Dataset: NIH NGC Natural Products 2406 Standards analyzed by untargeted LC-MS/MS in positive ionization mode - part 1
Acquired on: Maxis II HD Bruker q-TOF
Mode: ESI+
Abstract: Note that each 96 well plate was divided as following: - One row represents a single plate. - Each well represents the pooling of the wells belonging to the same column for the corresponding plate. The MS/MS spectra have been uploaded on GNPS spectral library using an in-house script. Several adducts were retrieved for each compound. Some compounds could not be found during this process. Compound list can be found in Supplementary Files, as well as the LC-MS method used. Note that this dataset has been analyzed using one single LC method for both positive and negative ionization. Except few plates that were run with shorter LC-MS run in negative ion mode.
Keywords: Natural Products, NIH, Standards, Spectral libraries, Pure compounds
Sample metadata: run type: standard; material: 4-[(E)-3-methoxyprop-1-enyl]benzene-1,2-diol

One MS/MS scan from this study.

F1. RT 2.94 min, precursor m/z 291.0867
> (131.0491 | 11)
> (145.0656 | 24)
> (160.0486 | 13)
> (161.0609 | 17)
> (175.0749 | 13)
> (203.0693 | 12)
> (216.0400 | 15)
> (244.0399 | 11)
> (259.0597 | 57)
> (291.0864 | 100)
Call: Composition C15H15O6+; not identified further. (p = 0.95).
Ranked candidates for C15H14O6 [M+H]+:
- Plumericin, CC=C1C(=O)OC23C=CC4C(C(=O)OC)=COC(OC12)C43 (7%)
- 2,8-Dihydroxy-3,4,7-trimethoxydibenzofuran, COc1cc2oc3c(OC)c(OC)c(O)cc3c2cc1O (4%)
- not listed (89%)
Assigned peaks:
- m/z 131.0491 C9H7O+
- m/z 145.0656 C10H9O+
- m/z 161.0609 C10H9O2+
- m/z 175.0749 C11H11O2+
- m/z 203.0693 C12H11O3+
- m/z 259.0597 C14H11O5+
- m/z 291.0864 precursor
